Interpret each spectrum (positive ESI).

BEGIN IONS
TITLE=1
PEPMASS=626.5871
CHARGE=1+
57.0706 20 C4H9+
74.0970 6 C4H12N+
83.0861 3
90.9773 6
107.0494 11 C7H7O+
156.1749 32 C10H22N+
163.1120 5 C11H15O+
219.1744 100 C15H23O+
233.1899 11 C16H25O+
END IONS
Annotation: Formula only (level 4): ion C42H76NO2+; adduct uncertain. Retention time: 12.0 min.

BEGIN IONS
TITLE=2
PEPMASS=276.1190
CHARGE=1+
71.9300 5
72.0449 9 C3H6NO+
73.0290 100 C3H5O2+
74.9133 6
90.0555 15 C3H8NO2+
167.8372 6
204.0981 13 C7H14N3O4+
218.1138 36 C8H16N3O4+
276.1193 86 C10H18N3O6+ precursor
END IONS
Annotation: Ion formula C10H18N3O6+; adduct and structure open. Retention time: 12.0 min.

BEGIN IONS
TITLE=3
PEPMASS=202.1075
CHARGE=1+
73.0290 100 C3H5O2+
84.0813 3
130.0864 45 C6H12NO2+
156.1024 2
202.1075 43 C9H16NO4+ precursor
END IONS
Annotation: Ion formula C9H16NO4+; adduct and structure open. Retention time: 12.1 min.

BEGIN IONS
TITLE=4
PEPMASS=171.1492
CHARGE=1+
52.0008 6
55.0549 10 C4H7+
62.9823 10
72.0450 86 C3H6NO+
75.8856 6
83.0860 19 C6H11+
89.0714 100 C3H9N2O+
100.1124 23 C6H14N+
147.9440 8
171.1492 94 C9H19N2O+ precursor
END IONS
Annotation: Ion C9H19N2O+, likely [M+H]+ of C9H18N2O; structure open. Retention time: 12.3 min.

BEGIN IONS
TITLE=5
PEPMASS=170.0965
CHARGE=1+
92.0500 13 C6H6N+
93.0578 13 C6H7N+•
114.1280 10
130.8261 2
170.0965 100 C12H12N+ precursor
END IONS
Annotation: Ion formula C12H12N+; adduct and structure open. Retention time: 12.0 min.

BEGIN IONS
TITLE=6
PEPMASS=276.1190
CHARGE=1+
72.0450 10 C3H6NO+
73.0290 100 C3H5O2+
81.8785 5
90.0552 13 C3H8NO2+
151.9007 5
204.0974 10
230.1126 8
232.0620 5
276.1189 80 C10H18N3O6+ precursor
END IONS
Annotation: Ion formula C10H18N3O6+; adduct and structure open. Retention time: 12.2 min.

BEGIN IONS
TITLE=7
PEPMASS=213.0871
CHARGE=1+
73.0291 100 C3H5O2+
85.8831 5
141.0658 76 C6H9N2O2+
213.0879 41 C9H13N2O4+ precursor
END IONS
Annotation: Ion C9H13N2O4+, likely [M+H]+ of C9H12N2O4; structure open. Retention time: 12.0 min.

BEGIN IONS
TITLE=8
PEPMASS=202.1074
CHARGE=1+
73.0290 100 C3H5O2+
84.0812 3
130.0864 46 C6H12NO2+
156.1022 3
202.1075 43 C9H16NO4+ precursor
END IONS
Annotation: Ion formula C9H16NO4+; adduct and structure open. Retention time: 11.9 min.

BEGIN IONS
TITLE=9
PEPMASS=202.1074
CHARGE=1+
73.0291 100 C3H5O2+
84.0813 4
130.0864 44 C6H12NO2+
202.1075 40 C9H16NO4+ precursor
END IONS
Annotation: Ion formula C9H16NO4+; adduct and structure open. Retention time: 12.2 min.

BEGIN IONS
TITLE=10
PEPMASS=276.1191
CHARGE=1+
72.0451 11 C3H6NO+
73.0291 100 C3H5O2+
90.0552 12 C3H8NO2+
204.0981 13 C7H14N3O4+
216.0350 6
220.0041 19
276.1193 85 C10H18N3O6+ precursor
END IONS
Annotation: Ion formula C10H18N3O6+; adduct and structure open. Retention time: 12.1 min.

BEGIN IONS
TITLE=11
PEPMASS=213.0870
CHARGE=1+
55.0707 5
73.0291 100 C3H5O2+
141.0657 59 C6H9N2O2+
146.9252 5
213.0874 43 C9H13N2O4+ precursor
END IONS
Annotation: Ion C9H13N2O4+, likely [M+H]+ of C9H12N2O4; structure open. Retention time: 12.2 min.

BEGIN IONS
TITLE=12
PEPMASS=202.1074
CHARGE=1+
73.0291 100 C3H5O2+
84.0814 3
130.0865 45 C6H12NO2+
156.1022 2
202.1075 42 C9H16NO4+ precursor
END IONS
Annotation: Ion formula C9H16NO4+; adduct and structure open. Likely class: Carboxylic acids and derivatives. Retention time: 12.3 min.

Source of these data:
Source given for the study: environmental samples
Acquired on: Q Exactive
Preparation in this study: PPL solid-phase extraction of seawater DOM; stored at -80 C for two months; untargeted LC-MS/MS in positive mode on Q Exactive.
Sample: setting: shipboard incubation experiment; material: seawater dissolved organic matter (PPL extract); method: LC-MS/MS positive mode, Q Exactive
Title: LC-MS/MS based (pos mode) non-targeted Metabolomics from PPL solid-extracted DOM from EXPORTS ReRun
